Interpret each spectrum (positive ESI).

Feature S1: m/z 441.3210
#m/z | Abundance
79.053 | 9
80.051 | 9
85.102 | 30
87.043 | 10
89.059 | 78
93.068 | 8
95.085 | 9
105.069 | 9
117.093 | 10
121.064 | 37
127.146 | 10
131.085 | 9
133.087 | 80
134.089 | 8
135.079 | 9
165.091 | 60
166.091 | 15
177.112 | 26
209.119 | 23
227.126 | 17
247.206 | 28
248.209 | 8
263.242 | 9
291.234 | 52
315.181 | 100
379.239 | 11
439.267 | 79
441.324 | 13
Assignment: Likely formula C25H44O6 ([M+H]+, ion C25H45O6+). Class: Benzene and substituted derivatives. Confidence 0.93. RT = 4.7 min.
Peak formulas, by exact mass: 441.324 C25H45O6+ (precursor) | 315.181 C16H27O6+ | 291.234 C19H31O2+ | 247.206 C17H27O+ | 165.091 C10H13O2+ | 131.085 C10H11+ | 121.064 C8H9O+ | 105.069 C8H9+ | 95.085 C7H11+ | 85.102 C6H13+
Candidates for C25H44O6 [M+H]+, with the chance of each: CCCCCCC(C)(C)c1ccc(OCCOCCOCCOCCOCCO)cc1 (0.23) | CCCCCCCCCc1ccc(OCCOCCOCCOCCOCCO)cc1 (0.22) | not listed (0.55)

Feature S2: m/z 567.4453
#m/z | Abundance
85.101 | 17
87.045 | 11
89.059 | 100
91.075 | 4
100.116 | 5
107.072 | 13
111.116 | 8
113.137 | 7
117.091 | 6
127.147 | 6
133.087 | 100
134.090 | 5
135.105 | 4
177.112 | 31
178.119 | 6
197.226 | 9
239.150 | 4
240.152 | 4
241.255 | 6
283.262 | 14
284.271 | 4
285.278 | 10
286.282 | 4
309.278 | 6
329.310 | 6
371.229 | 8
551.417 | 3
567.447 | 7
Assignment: Likely formula C30H62O9 ([M+H]+, ion C30H63O9+). Class: Organooxygen compounds. Confidence 0.92. RT = 5.3 min.
Peak formulas, by exact mass: 567.447 C30H63O9+ (precursor) | 371.229 C16H35O9+ | 309.278 C20H37O2+ | 285.278 C18H37O2+ | 283.262 C18H35O2+ | 197.226 C14H29+ | 177.112 C8H17O4+ | 133.087 C6H13O3+ | 117.091 C6H13O2+ | 111.116 C8H15+ | 91.075 C4H11O2+ | 89.059 C4H9O2+ | 87.045 C4H7O2+ | 85.101 C6H13+
Candidates for C30H62O9 [M+H]+, with the chance of each: CCCCCCCCCCCCCCOCCOCCOCCOCCOCCOCCOCCOCCO (0.49) | not listed (0.51)

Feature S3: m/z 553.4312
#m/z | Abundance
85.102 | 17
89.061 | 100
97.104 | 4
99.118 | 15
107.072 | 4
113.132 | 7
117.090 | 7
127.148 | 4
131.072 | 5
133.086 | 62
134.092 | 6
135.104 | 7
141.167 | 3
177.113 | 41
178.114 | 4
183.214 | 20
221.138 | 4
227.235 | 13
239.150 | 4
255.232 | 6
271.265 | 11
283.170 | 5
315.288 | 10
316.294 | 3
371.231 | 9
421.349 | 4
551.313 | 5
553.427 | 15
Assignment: Likely formula C29H60O9 ([M+H]+, ion C29H61O9+). Class: Organooxygen compounds. Confidence 0.93. RT = 5.0 min.
Peak formulas, by exact mass: 553.427 C29H61O9+ (precursor) | 271.265 C17H35O2+ | 255.232 C16H31O2+ | 239.150 C10H23O6+ | 221.138 C10H21O5+ | 177.113 C8H17O4+ | 133.086 C6H13O3+ | 127.148 C9H19+ | 117.090 C6H13O2+ | 113.132 C8H17+ | 99.118 C7H15+ | 89.061 C4H9O2+ | 85.102 C6H13+
Candidates for C29H60O9 [M+H]+, with the chance of each: CCCCCCCCCCCCCOCCOCCOCCOCCOCCOCCOCCOCCO (0.22) | CC(C)CCCCCCCCCCOCCOCCOCCOCCOCCOCCOCCOCCO (0.03) | not listed (0.75)

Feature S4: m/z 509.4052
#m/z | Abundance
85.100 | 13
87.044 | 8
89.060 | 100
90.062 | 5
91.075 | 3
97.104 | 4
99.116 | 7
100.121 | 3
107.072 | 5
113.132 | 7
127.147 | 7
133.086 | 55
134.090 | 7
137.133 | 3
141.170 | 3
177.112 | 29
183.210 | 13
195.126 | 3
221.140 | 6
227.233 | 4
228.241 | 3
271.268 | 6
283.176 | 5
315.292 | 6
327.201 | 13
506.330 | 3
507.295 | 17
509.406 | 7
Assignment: Likely formula C27H56O8 ([M+H]+, ion C27H57O8+). Class: Organooxygen compounds. Confidence 0.96. RT = 5.0 min.
Peak formulas, by exact mass: 509.406 C27H57O8+ (precursor) | 327.201 C14H31O8+ | 315.292 C19H39O3+ | 283.176 C12H27O7+ | 113.132 C8H17+ | 107.072 C4H11O3+ | 87.044 C4H7O2+
Candidates for C27H56O8 [M+H]+, with the chance of each: CCCCCCCCCCCCCOCCOCCOCCOCCOCCOCCOCCO (0.13) | CC(C)CCCCCCCCCCOCCOCCOCCOCCOCCOCCOCCO (0.09) | not listed (0.78)

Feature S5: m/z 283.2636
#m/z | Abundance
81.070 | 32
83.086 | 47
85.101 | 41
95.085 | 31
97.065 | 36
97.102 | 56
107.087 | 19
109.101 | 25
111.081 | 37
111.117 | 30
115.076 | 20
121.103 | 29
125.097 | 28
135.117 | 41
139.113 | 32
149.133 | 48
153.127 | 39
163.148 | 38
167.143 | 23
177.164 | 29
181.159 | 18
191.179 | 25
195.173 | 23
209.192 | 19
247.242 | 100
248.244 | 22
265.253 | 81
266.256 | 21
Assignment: Composition C18H35O2+; not identified further. Confidence 1.00. RT = 5.0 min.
Peak formulas, by exact mass: 265.253 C18H33O+ | 247.242 C18H31+ | 181.159 C12H21O+ | 167.143 C11H19O+ | 153.127 C10H17O+ | 149.133 C11H17+ | 139.113 C9H15O+ | 135.117 C10H15+ | 125.097 C8H13O+ | 121.103 C9H13+ | 115.076 C6H11O2+ | 111.117 C8H15+ | 111.081 C7H11O+ | 109.101 C8H13+ | 107.087 C8H11+ | 97.102 C7H13+ | 97.065 C6H9O+ | 95.085 C7H11+ | 85.101 C6H13+ | 83.086 C6H11+ | 81.070 C6H9+

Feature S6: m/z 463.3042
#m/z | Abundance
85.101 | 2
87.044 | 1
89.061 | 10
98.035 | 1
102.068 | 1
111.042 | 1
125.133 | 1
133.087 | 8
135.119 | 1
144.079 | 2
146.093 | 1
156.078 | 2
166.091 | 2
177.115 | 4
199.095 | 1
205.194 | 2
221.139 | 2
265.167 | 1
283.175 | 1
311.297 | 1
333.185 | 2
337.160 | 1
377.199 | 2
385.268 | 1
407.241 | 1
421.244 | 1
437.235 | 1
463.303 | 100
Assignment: Likely formula C25H44O6 ([M+Na]+, ion C25H44NaO6+). Class: Benzene and substituted derivatives. This ion alone may not settle the call. Confidence 0.92. RT = 4.7 min.
Peak formulas, by exact mass: 463.303 C25H44NaO6+ (precursor) | 407.241 C21H36NaO6+ | 311.297 C20H39O2+ | 265.167 C12H25O6+ | 199.095 C8H16NaO4+ | 125.133 C9H17+ | 111.042 C4H8NaO2+ | 87.044 C4H7O2+ | 85.101 C6H13+

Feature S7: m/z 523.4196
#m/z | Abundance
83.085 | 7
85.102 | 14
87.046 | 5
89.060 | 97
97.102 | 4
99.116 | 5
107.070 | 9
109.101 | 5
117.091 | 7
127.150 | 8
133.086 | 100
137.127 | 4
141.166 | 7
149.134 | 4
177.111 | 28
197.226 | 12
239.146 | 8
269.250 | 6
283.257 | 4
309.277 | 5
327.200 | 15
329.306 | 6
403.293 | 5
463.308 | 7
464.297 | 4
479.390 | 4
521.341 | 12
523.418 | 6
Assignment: Likely formula C28H58O8 ([M+H]+, ion C28H59O8+). Class: Organooxygen compounds. Confidence 0.91. RT = 5.4 min.
Peak formulas, by exact mass: 523.418 C28H59O8+ (precursor) | 329.306 C20H41O3+ | 197.226 C14H29+ | 117.091 C6H13O2+ | 109.101 C8H13+ | 107.070 C4H11O3+ | 99.116 C7H15+ | 85.102 C6H13+ | 83.085 C6H11+
Candidates for C28H58O8 [M+H]+, with the chance of each: CCCCCCCCCCCCCCOCCOCCOCCOCCOCCOCCOCCO (0.45) | not listed (0.55)

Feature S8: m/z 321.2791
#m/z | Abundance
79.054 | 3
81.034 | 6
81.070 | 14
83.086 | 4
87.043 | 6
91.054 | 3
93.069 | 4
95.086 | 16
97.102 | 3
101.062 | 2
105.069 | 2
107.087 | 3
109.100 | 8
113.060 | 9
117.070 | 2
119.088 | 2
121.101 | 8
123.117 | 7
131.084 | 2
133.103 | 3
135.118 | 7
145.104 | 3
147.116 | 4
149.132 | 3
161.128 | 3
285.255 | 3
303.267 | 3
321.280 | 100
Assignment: Composition C21H37O2+; not identified further. Confidence 1.00. RT = 5.3 min.
Peak formulas, by exact mass: 321.280 C21H37O2+ (precursor) | 303.267 C21H35O+ | 149.132 C11H17+ | 123.117 C9H15+ | 121.101 C9H13+ | 117.070 C9H9+ | 113.060 C6H9O2+ | 107.087 C8H11+ | 105.069 C8H9+ | 97.102 C7H13+ | 95.086 C7H11+ | 93.069 C7H9+ | 91.054 C7H7+ | 87.043 C4H7O2+ | 83.086 C6H11+ | 81.070 C6H9+ | 81.034 C5H5O+ | 79.054 C6H7+

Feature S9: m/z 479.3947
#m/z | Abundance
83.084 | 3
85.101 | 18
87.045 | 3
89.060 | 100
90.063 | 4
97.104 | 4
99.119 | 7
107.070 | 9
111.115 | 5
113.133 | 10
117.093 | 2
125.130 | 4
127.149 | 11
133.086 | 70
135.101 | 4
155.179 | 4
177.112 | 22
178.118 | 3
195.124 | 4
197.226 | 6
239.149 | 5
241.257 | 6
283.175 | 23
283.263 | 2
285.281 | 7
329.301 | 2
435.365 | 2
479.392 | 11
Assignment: Likely formula C26H54O7 ([M+H]+, ion C26H55O7+). Class: Organooxygen compounds. Confidence 0.99. RT = 5.5 min.
Peak formulas, by exact mass: 479.392 C26H55O7+ (precursor) | 285.281 C18H37O2+ | 283.175 C12H27O7+ | 239.149 C10H23O6+ | 197.226 C14H29+ | 127.149 C9H19+ | 113.133 C8H17+ | 107.070 C4H11O3+ | 85.101 C6H13+
Candidates for C26H54O7 [M+H]+, with the chance of each: 3,6,9,12,15,18-Hexaoxadotriacontan-1-ol, CCCCCCCCCCCCCCOCCOCCOCCOCCOCCOCCO (0.47) | not listed (0.53)

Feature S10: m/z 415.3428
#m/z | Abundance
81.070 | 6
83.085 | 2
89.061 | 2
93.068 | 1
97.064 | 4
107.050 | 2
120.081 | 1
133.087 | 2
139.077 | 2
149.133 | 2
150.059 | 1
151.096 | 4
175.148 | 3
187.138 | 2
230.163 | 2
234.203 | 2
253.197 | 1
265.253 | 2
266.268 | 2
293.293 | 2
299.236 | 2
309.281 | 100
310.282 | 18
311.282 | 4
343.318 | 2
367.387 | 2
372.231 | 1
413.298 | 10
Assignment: Likely formula C24H46O5 ([M+H]+, ion C24H47O5+). Class: Fatty Acyls. Confidence 0.94. RT = 6.2 min.
Peak formulas, by exact mass: 309.281 C20H37O2+ | 81.070 C6H9+
Candidates for C24H46O5 [M+H]+, with the chance of each: 2-[2-(2-hydroxyethoxy)ethoxy]ethyl (Z)-octadec-9-enoate, CCCCCCCCC=CCCCCCCCC(=O)OCCOCCOCCO (0.30) | not listed (0.70)

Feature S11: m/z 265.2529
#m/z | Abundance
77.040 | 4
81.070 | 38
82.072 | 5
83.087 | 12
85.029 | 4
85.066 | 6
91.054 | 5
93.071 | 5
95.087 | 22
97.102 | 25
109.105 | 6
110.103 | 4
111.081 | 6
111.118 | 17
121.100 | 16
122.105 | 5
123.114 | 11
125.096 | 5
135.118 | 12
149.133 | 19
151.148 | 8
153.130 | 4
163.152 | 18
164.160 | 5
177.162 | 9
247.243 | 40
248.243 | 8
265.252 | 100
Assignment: Composition C18H33O+; not identified further. Class: Fatty Acyls. Confidence 1.00. RT = 5.0 min.
Peak formulas, by exact mass: 265.252 C18H33O+ (precursor) | 247.243 C18H31+ | 151.148 C11H19+ | 149.133 C11H17+ | 135.118 C10H15+ | 125.096 C8H13O+ | 111.118 C8H15+ | 111.081 C7H11O+ | 97.102 C7H13+ | 95.087 C7H11+ | 93.071 C7H9+ | 91.054 C7H7+ | 85.066 C5H9O+ | 81.070 C6H9+

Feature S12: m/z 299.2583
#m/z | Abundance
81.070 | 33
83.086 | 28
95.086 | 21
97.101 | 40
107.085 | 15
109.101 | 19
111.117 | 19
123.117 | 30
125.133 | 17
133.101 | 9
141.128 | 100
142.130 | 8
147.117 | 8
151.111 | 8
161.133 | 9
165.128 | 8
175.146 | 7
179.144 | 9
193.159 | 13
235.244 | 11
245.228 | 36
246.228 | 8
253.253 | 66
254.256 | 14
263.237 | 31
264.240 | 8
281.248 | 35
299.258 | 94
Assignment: Composition C18H35O3+; not identified further. Class: Fatty Acyls. Confidence 1.00. RT = 5.2 min.
Peak formulas, by exact mass: 299.258 C18H35O3+ (precursor) | 281.248 C18H33O2+ | 263.237 C18H31O+ | 253.253 C17H33O+ | 245.228 C18H29+ | 235.244 C17H31+ | 161.133 C12H17+ | 147.117 C11H15+ | 141.128 C9H17O+ | 133.101 C10H13+ | 125.133 C9H17+ | 123.117 C9H15+ | 111.117 C8H15+ | 109.101 C8H13+ | 107.085 C8H11+ | 97.101 C7H13+ | 95.086 C7H11+ | 83.086 C6H11+ | 81.070 C6H9+

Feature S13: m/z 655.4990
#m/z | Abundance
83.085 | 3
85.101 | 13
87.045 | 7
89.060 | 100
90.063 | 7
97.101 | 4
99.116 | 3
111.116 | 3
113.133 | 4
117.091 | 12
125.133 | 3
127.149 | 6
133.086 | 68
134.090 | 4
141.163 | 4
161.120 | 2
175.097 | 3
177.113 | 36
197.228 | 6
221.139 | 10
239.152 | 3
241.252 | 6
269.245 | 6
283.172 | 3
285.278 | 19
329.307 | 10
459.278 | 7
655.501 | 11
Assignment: Likely formula C34H70O11 ([M+H]+, ion C34H71O11+). Class: Organooxygen compounds. Confidence 0.95. RT = 5.2 min.
Peak formulas, by exact mass: 655.501 C34H71O11+ (precursor) | 329.307 C20H41O3+ | 285.278 C18H37O2+ | 241.252 C16H33O+ | 221.139 C10H21O5+ | 197.228 C14H29+ | 177.113 C8H17O4+ | 133.086 C6H13O3+ | 127.149 C9H19+ | 117.091 C6H13O2+ | 113.133 C8H17+ | 97.101 C7H13+ | 89.060 C4H9O2+ | 87.045 C4H7O2+ | 85.101 C6H13+
Candidates for C34H70O11 [M+H]+, with the chance of each: CCCCCCCCCCCCCCOCCOCCOCCOCCOCCOCCOCCOCCOCCOCCO (0.47) | not listed (0.53)

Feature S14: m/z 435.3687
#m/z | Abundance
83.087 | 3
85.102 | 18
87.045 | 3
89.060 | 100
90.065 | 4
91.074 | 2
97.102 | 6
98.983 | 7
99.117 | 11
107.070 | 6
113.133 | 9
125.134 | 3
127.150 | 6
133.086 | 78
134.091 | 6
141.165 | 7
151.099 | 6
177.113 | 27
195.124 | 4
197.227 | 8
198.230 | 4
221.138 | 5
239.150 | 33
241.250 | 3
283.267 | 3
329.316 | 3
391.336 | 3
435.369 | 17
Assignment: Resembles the [M+H]+ spectrum of Laureth-5 (CCCCCCCCCCCCOCCOCCOCCOCCOCCO, m/z 407.3367); the precursor differs by +C2H4. So [M+H]+ of C24H50O6. Most simply C2H4 more (chain two carbons longer, or two methyls), position undetermined. Treat the relationship as a lead only. RT = 5.5 min.
Peak formulas, by exact mass: 435.369 C24H51O6+ (precursor) | 239.150 C10H23O6+ | 197.227 C14H29+ | 195.124 C8H19O5+ | 141.165 C10H21+ | 127.150 C9H19+ | 113.133 C8H17+ | 99.117 C7H15+ | 97.102 C7H13+ | 85.102 C6H13+

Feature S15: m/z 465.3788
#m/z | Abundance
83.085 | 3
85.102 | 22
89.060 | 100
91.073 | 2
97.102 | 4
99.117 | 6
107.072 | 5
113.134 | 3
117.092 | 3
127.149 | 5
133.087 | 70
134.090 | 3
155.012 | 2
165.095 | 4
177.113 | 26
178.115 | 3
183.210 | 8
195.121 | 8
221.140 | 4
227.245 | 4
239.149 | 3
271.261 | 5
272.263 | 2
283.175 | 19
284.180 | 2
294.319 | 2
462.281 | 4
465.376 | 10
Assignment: Likely formula C25H52O7 ([M+H]+, ion C25H53O7+). Class: Organooxygen compounds. Confidence 0.97. RT = 5.1 min.
Peak formulas, by exact mass: 465.376 C25H53O7+ (precursor) | 283.175 C12H27O7+ | 127.149 C9H19+ | 107.072 C4H11O3+ | 99.117 C7H15+ | 85.102 C6H13+
Candidates for C25H52O7 [M+H]+, with the chance of each: CCCCCCCCCCCCCOCCOCCOCCOCCOCCOCCO (0.30) | CC(C)CCCCCCCCCCOCCOCCOCCOCCOCCOCCO (0.05) | not listed (0.65)

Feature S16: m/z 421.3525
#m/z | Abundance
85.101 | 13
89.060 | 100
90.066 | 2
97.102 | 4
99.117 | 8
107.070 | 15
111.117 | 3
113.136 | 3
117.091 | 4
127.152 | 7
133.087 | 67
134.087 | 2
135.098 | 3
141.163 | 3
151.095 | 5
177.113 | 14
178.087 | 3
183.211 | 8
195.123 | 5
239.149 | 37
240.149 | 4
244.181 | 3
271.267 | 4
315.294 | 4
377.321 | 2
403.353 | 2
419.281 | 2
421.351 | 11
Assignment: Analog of Laureth-5 (CCCCCCCCCCCCOCCOCCOCCOCCOCCO); mass difference +14.0157, +CH2. So [M+H]+ of C23H48O6. Reads as one more CH2 (methylated form or homolog). Treat the relationship as a lead only. RT = 5.2 min.
Peak formulas, by exact mass: 421.351 C23H49O6+ (precursor) | 239.149 C10H23O6+ | 195.123 C8H19O5+ | 183.211 C13H27+ | 117.091 C6H13O2+ | 111.117 C8H15+ | 99.117 C7H15+ | 97.102 C7H13+ | 85.101 C6H13+

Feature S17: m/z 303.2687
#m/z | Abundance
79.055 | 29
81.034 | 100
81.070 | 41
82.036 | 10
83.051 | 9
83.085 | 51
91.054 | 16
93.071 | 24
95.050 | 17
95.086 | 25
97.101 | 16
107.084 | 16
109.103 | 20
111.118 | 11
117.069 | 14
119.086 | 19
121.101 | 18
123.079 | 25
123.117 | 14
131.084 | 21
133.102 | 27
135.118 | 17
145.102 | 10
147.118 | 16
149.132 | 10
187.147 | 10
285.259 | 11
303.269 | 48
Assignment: Composition C21H35O+; not identified further. Confidence 1.00. RT = 5.8 min.
Peak formulas, by exact mass: 303.269 C21H35O+ (precursor) | 285.259 C21H33+ | 147.118 C11H15+ | 145.102 C11H13+ | 135.118 C10H15+ | 133.102 C10H13+ | 123.117 C9H15+ | 121.101 C9H13+ | 119.086 C9H11+ | 117.069 C9H9+ | 111.118 C8H15+ | 109.103 C8H13+ | 97.101 C7H13+ | 95.086 C7H11+ | 95.050 C6H7O+ | 93.071 C7H9+ | 91.054 C7H7+ | 83.085 C6H11+ | 81.070 C6H9+ | 81.034 C5H5O+ | 79.055 C6H7+
Candidates for C21H34O [M+H]+, with the chance of each: 2-[(8Z,11Z)-heptadeca-8,11-dienyl]furan, CCCCCC=CCC=CCCCCCCCc1ccco1 (0.11) | not listed (0.89)

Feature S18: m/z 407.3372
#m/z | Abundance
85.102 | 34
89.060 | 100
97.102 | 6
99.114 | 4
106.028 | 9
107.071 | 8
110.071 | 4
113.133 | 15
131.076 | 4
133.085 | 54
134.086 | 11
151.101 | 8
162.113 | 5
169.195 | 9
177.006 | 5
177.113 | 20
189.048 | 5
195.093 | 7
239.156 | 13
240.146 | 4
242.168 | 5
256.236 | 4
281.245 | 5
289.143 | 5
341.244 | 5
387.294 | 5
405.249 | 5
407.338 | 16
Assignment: Tentative: Laureth-5 (C22H46O6, [M+H]+), C(COCCOCCOCCO)OCCOCCCCCCCCCCCC, or a close isomer. Chain, branch and double-bond positions are not determined. Belongs to Organooxygen compounds. RT = 4.8 min.
Peak formulas, by exact mass: 407.338 C22H47O6+ (precursor) | 169.195 C12H25+ | 113.133 C8H17+ | 97.102 C7H13+ | 85.102 C6H13+

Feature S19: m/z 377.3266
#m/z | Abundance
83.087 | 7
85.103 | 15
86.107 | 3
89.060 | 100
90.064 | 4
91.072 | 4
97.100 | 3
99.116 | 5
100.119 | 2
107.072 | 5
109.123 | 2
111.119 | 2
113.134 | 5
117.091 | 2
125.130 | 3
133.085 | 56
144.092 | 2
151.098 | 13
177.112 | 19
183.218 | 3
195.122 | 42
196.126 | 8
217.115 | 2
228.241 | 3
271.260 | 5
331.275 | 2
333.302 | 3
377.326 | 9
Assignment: Likely formula C21H44O5 ([M+H]+, ion C21H45O5+). Class: Organooxygen compounds. Confidence 0.98. RT = 5.2 min.
Peak formulas, by exact mass: 377.326 C21H45O5+ (precursor) | 195.122 C8H19O5+ | 151.098 C6H15O4+ | 113.134 C8H17+ | 99.116 C7H15+ | 83.087 C6H11+
Candidates for C21H44O5 [M+H]+, with the chance of each: 2-[2-[2-(2-tridecoxyethoxy)ethoxy]ethoxy]ethanol, CCCCCCCCCCCCCOCCOCCOCCOCCO (0.43) | 2-[2-[2-[2-(11-methyldodecoxy)ethoxy]ethoxy]ethoxy]ethanol, CC(C)CCCCCCCCCCOCCOCCOCCOCCO (0.05) | not listed (0.52)

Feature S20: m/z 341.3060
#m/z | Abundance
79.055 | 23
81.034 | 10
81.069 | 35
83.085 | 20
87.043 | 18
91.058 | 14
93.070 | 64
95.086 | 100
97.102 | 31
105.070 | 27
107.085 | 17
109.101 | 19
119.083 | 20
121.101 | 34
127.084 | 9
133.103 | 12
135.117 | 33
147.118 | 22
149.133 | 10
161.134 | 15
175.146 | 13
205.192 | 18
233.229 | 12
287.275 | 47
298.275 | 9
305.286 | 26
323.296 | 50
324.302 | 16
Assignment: Likely formula C21H40O3 ([M+H]+, ion C21H41O3+). Confidence 0.94. RT = 5.1 min.
Peak formulas, by exact mass: 323.296 C21H39O2+ | 305.286 C21H37O+ | 287.275 C21H35+ | 161.134 C12H17+ | 149.133 C11H17+ | 147.118 C11H15+ | 135.117 C10H15+ | 121.101 C9H13+ | 109.101 C8H13+ | 107.085 C8H11+ | 105.070 C8H9+ | 97.102 C7H13+ | 95.086 C7H11+ | 93.070 C7H9+ | 83.085 C6H11+ | 81.069 C6H9+ | 81.034 C5H5O+ | 79.055 C6H7+
Candidates for C21H40O3 [M+H]+, with the chance of each: henicosa-12,15-diene-1,2,4-triol, CCCCCC=CCC=CCCCCCCCC(O)CC(O)CO (0.27) | henicosa-12,15-diene-1,2,3-triol, CCCCCC=CCC=CCCCCCCCCC(O)C(O)CO (0.05) | not listed (0.68)

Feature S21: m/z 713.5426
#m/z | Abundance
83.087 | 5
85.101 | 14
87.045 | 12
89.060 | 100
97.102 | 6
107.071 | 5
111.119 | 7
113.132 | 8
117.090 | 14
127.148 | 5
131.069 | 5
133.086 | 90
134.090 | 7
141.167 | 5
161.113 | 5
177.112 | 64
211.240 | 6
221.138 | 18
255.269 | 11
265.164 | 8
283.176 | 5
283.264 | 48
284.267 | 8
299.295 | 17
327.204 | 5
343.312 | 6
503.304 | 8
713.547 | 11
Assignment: Likely formula C37H76O12 ([M+H]+, ion C37H77O12+). Class: Organooxygen compounds. Confidence 0.90. RT = 5.5 min.
Peak formulas, by exact mass: 713.547 C37H77O12+ (precursor) | 327.204 C14H31O8+ | 299.295 C19H39O2+ | 283.264 C18H35O2+ | 283.176 C12H27O7+ | 265.164 C12H25O6+ | 255.269 C17H35O+ | 221.138 C10H21O5+ | 177.112 C8H17O4+ | 133.086 C6H13O3+ | 127.148 C9H19+ | 113.132 C8H17+ | 107.071 C4H11O3+ | 97.102 C7H13+ | 89.060 C4H9O2+ | 87.045 C4H7O2+ | 85.101 C6H13+ | 83.087 C6H11+
Candidates for C37H76O12 [M+H]+, with the chance of each: CCCCCCCCCCCCCCCOCCOCCOCCOCCOCCOCCOCCOCCOCCOCCOCCO (0.43) | not listed (0.57)

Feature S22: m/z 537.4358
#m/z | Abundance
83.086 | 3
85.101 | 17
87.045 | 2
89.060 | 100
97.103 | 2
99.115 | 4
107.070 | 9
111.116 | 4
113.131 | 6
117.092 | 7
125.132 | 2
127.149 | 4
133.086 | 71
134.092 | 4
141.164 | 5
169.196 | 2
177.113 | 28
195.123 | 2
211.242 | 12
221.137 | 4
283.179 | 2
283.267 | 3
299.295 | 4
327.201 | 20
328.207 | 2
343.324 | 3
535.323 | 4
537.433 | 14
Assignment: Likely formula C29H60O8 ([M+H]+, ion C29H61O8+). Class: Organooxygen compounds. Confidence 0.98. RT = 5.7 min.
Peak formulas, by exact mass: 537.433 C29H61O8+ (precursor) | 327.201 C14H31O8+ | 299.295 C19H39O2+ | 211.242 C15H31+ | 141.164 C10H21+ | 127.149 C9H19+ | 117.092 C6H13O2+ | 107.070 C4H11O3+ | 85.101 C6H13+
Candidates for C29H60O8 [M+H]+, with the chance of each: CCCCCCCCCCCCCCCOCCOCCOCCOCCOCCOCCOCCO (0.37) | CC(C)CCCC(C)CCCC(C)CCOCCOCCOCCOCCOCCOCCOCCO (0.03) | not listed (0.60)

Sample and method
Sample origin: Homo sapiens
Instrument: maXis
Preparation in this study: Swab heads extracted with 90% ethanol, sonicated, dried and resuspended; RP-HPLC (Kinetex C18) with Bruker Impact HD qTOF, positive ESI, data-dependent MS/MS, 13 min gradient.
Material: feces (swab extract)
Method: RP C18 LC-MS/MS positive, maXis qTOF
Extract: 90% ethanol
Data set: AMG 500 antibiotics 09222016
